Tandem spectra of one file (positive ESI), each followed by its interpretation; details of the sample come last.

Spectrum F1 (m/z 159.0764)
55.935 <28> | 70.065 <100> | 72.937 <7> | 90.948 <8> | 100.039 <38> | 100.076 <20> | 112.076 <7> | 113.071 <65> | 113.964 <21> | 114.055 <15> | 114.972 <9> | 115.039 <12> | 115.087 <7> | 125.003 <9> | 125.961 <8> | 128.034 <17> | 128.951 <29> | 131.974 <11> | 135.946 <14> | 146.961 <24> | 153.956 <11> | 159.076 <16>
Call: The ion is C6H11N2O3+. May be an in-source fragment. Confidence 0.99. Retention 0.7 min.
Peak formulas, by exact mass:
159.076: C6H11N2O3+ precursor
128.034: C5H6NO3+ loss of CH5N
115.087: C5H11N2O+ loss of CO2
115.039: C5H7O3+ loss of CH4N2
114.055: C5H8NO2+ loss of CH3NO
113.071: C5H9N2O+ loss of CH2O2
100.076: C5H10NO+ loss of CHNO2
100.039: C4H6NO2+ loss of C2H5NO
70.065: C4H8N+ loss of C2H3NO3

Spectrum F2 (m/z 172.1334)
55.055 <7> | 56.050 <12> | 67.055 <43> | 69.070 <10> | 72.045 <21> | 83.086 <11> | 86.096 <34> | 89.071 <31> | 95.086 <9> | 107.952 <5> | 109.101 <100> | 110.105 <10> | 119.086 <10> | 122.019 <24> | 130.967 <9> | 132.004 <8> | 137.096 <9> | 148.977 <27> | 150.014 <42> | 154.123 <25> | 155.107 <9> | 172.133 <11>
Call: The ion is C9H18NO2+. Confidence 1.00. Retention 2.3 min.
Peak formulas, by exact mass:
172.133: C9H18NO2+ precursor
155.107: C9H15O2+ loss of NH3
154.123: C9H16NO+ loss of H2O
137.096: C9H13O+ loss of H2O + NH3
119.086: C9H11+ loss of 2 H2O + NH3
109.101: C8H13+ loss of CH5NO2
95.086: C7H11+ loss of C2H7NO2
83.086: C6H11+ loss of C3H7NO2
69.070: C5H9+
67.055: C5H7+
55.055: C4H7+

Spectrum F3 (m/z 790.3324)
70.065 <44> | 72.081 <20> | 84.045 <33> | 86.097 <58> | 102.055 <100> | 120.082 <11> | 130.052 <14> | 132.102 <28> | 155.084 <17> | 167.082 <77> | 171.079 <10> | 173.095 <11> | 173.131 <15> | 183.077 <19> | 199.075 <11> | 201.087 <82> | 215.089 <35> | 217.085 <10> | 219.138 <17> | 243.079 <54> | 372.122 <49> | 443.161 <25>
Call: Likely formula C32H51N7O14S ([M+H]+, ion C32H52N7O14S+). Class: Polypeptides. Confidence 0.93. Retention 2.5 min.
Peak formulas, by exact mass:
183.077: C8H11N2O3+
173.095: C10H11N3+•
171.079: C10H9N3+•
167.082: C8H11N2O2+
132.102: C6H14NO2+
130.052: C8H6N2+•
102.055: C4H8NO2+
86.097: C5H12N+
84.045: C4H6NO+
72.081: C4H10N+
70.065: C4H8N+

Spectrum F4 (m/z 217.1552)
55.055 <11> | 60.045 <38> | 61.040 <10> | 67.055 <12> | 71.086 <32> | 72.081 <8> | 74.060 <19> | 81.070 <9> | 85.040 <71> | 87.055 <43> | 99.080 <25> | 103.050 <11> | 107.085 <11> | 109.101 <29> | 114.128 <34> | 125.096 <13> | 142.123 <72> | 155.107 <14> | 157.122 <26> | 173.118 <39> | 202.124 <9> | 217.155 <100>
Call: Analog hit: prima-1 | O=C1C2CCN(CC2)C1(CO)CO | [M+NH4]+ | delta +14.0157 | +CH2. Likely C10H17NO3, observed as [M+NH4]+. The scaffold is a hypothesis. Retention 2.5 min.
Peak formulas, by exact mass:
217.155: C10H21N2O3+ precursor
157.122: C9H17O2+ loss of CH4N2O
142.123: C8H16NO+ loss of C2H5NO2
125.096: C8H13O+ loss of C2H8N2O2
114.128: C7H16N+
107.085: C8H11+
103.050: C3H7N2O2+
99.080: C6H11O+
87.055: C3H7N2O+
85.040: C3H5N2O+
81.070: C6H9+
74.060: C3H8NO+
71.086: C5H11+
60.045: C2H6NO+
55.055: C4H7+

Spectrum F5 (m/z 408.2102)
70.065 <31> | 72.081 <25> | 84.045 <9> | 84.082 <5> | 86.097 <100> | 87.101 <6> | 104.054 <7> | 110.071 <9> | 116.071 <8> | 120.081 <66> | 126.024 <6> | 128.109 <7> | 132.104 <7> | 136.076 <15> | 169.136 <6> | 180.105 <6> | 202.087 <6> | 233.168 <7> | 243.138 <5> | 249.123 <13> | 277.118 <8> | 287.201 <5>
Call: Likely formula C20H29N3O6 ([M+H]+, ion C20H30N3O6+). Confidence 0.98. Retention 2.7 min.
Peak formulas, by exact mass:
287.201: C19H27O2+
277.118: C14H17N2O4+
249.123: C13H17N2O3+
243.138: C16H19O2+
202.087: C12H12NO2+
136.076: C8H10NO+
120.081: C8H10N+
116.071: C5H10NO2+
110.071: C5H8N3+
86.097: C5H12N+
84.082: C5H10N+
84.045: C4H6NO+
72.081: C4H10N+
70.065: C4H8N+

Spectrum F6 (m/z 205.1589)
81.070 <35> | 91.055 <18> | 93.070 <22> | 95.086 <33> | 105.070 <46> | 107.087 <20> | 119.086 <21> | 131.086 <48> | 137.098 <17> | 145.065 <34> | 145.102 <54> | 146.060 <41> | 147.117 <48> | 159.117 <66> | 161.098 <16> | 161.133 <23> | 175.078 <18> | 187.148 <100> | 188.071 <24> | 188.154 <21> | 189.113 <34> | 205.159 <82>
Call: The ion is C14H21O+. Confidence 1.00. Retention 2.8 min.
Peak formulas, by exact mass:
205.159: C14H21O+ precursor
187.148: C14H19+ loss of H2O
161.133: C12H17+ loss of C2H4O
159.117: C12H15+ loss of C2H6O
147.117: C11H15+ loss of C3H6O
145.102: C11H13+ loss of C3H8O
131.086: C10H11+ loss of C4H10O
119.086: C9H11+ loss of C5H10O
107.087: C8H11+ loss of C6H10O
105.070: C8H9+
95.086: C7H11+
93.070: C7H9+
91.055: C7H7+
81.070: C6H9+

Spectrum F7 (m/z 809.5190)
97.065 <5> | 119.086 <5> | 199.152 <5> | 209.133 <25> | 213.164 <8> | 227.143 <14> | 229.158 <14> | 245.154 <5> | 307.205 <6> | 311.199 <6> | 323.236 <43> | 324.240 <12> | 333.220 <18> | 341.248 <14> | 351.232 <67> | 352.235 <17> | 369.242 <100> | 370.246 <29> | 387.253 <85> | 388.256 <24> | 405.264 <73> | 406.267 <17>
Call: The ion is C48H73O10+. Confidence 0.98. Retention 3.9 min.
Peak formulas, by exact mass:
405.264: C24H37O5+
387.253: C24H35O4+
369.242: C24H33O3+
351.232: C24H31O2+
341.248: C23H33O2+
333.220: C24H29O+
323.236: C23H31O+
311.199: C21H27O2+
307.205: C22H27O+
245.154: C16H21O2+
229.158: C16H21O+
227.143: C16H19O+
213.164: C16H21+
209.133: C16H17+
119.086: C9H11+
97.065: C6H9O+

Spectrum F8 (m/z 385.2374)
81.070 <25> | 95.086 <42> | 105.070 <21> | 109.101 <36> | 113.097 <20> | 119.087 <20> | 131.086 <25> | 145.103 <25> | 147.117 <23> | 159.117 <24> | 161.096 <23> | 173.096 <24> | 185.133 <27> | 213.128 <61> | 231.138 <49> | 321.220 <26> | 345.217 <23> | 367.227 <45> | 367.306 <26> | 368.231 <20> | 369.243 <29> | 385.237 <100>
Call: The ion is C24H33O4+. Confidence 1.00. Retention 4.5 min.
Peak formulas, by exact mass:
385.237: C24H33O4+ precursor
367.227: C24H31O3+ loss of H2O
321.220: C23H29O+ loss of CH2O2 + H2O
231.138: C15H19O2+
213.128: C15H17O+
185.133: C14H17+
173.096: C12H13O+
161.096: C11H13O+
159.117: C12H15+
147.117: C11H15+
131.086: C10H11+
109.101: C8H13+
105.070: C8H9+
95.086: C7H11+
81.070: C6H9+

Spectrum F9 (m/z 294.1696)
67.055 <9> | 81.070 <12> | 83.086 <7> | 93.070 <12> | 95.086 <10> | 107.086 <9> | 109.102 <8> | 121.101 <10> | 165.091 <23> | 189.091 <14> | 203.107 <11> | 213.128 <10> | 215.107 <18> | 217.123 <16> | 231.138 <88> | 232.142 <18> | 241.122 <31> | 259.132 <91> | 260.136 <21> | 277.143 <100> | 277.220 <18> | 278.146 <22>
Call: Likely formula C16H20O4 ([M+NH4]+, ion C16H24NO4+). Confidence 0.97. Retention 4.5 min.
Peak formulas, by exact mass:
277.143: C16H21O4+ loss of NH3
259.132: C16H19O3+ loss of H2O + NH3
241.122: C16H17O2+ loss of 2 H2O + NH3
231.138: C15H19O2+ loss of CH5NO2
217.123: C14H17O2+ loss of C2H7NO2
215.107: C14H15O2+ loss of C2H9NO2
213.128: C15H17O+ loss of CH7NO3
203.107: C13H15O2+ loss of C3H9NO2
189.091: C12H13O2+
165.091: C10H13O2+
121.101: C9H13+
109.102: C8H13+
107.086: C8H11+
95.086: C7H11+
93.070: C7H9+
83.086: C6H11+
81.070: C6H9+
67.055: C5H7+
Ranked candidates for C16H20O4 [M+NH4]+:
CC1=C(C)C(=O)C(CCC2(C)CCC(=O)O2)=C(C)C1=O (0.26)
not listed (0.74)

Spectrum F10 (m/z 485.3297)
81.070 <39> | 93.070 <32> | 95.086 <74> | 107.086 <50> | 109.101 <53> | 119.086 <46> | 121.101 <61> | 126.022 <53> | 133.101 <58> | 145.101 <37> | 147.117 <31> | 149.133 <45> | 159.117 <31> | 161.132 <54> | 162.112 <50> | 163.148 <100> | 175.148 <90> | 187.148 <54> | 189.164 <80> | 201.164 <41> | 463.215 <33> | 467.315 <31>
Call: The ion is C30H45O5+. Confidence 1.00. Retention 4.7 min.
Peak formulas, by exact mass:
467.315: C30H43O4+ loss of H2O
201.164: C15H21+
189.164: C14H21+
187.148: C14H19+
175.148: C13H19+
163.148: C12H19+
161.132: C12H17+
159.117: C12H15+
149.133: C11H17+
147.117: C11H15+
145.101: C11H13+
133.101: C10H13+
121.101: C9H13+
119.086: C9H11+
109.101: C8H13+
107.086: C8H11+
95.086: C7H11+
93.070: C7H9+
81.070: C6H9+

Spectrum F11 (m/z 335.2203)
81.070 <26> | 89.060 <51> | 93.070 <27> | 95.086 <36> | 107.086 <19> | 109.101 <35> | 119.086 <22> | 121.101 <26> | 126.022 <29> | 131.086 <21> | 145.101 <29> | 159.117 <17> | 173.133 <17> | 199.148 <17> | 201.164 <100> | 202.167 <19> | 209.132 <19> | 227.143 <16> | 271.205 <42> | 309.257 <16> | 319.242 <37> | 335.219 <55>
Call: Not annotated. Retention 4.8 min.

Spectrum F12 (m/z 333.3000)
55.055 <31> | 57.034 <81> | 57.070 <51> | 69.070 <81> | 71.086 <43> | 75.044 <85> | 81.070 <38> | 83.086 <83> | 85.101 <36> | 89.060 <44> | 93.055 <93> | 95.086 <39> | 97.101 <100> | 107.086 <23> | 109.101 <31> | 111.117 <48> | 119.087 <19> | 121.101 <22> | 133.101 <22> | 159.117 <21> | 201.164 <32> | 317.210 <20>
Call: Likely formula C19H40O4 ([M+H]+, ion C19H41O4+). Confidence 0.98. Retention 5.1 min.
Peak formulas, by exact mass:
133.101: C10H13+
121.101: C9H13+
111.117: C8H15+
109.101: C8H13+
107.086: C8H11+
97.101: C7H13+
95.086: C7H11+
93.055: C3H9O3+
85.101: C6H13+
83.086: C6H11+
81.070: C6H9+
75.044: C3H7O2+
71.086: C5H11+
69.070: C5H9+
57.070: C4H9+
57.034: C3H5O+
55.055: C4H7+
Ranked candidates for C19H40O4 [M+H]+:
1-O-(1-hydroxyhexadecyl)-glycerol, CCCCCCCCCCCCCCCC(O)OCC(O)CO (0.07)
1-O-(2R-hydroxy-hexadecyl)-glycerol, CCCCCCCCCCCCCCC(O)COCC(O)CO (0.04)
not listed (0.89)

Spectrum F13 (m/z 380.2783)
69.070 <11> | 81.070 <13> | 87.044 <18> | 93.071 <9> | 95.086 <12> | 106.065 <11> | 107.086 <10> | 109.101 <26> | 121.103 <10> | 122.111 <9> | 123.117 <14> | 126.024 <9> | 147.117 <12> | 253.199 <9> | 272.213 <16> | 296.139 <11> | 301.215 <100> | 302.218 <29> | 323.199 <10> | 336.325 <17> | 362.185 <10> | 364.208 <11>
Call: The ion is C22H38NO4+. Confidence 0.98. Retention 5.3 min.
Peak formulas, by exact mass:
301.215: C20H29O2+ loss of C2H9NO2
272.213: C19H28O+•
147.117: C11H15+
123.117: C9H15+
109.101: C8H13+
107.086: C8H11+
106.065: C7H8N+
95.086: C7H11+
93.071: C7H9+
87.044: C4H7O2+
81.070: C6H9+
69.070: C5H9+

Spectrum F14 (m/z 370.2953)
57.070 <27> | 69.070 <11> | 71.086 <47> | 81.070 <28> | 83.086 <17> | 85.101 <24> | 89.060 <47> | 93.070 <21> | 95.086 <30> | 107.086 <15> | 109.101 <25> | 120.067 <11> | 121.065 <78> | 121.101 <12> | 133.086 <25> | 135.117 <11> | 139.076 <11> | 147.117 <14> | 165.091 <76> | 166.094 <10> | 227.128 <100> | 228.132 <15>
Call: The ion is C21H40NO4+. Confidence 1.00. Retention 5.5 min.
Peak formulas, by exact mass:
227.128: C12H19O4+
165.091: C10H13O2+
147.117: C11H15+
139.076: C8H11O2+
135.117: C10H15+
121.101: C9H13+
121.065: C8H9O+
109.101: C8H13+
107.086: C8H11+
95.086: C7H11+
93.070: C7H9+
85.101: C6H13+
83.086: C6H11+
81.070: C6H9+
71.086: C5H11+
69.070: C5H9+
57.070: C4H9+

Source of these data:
Species: Mus musculus
Acquired on: Q-Exactive
Preparation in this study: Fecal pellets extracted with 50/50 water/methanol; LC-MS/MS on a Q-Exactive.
Sample metadata: treatment: room air control; genotype: LDLR knockout; medium: high-fat diet; dose: 8 weeks; extract: 50/50 water/methanol; material: feces; cage: 3; setting: On counter; time: collection 3; latitude and longitude as deposited: 32.84 N, 117.26 W
Title: Mouse Fecal Metabolites
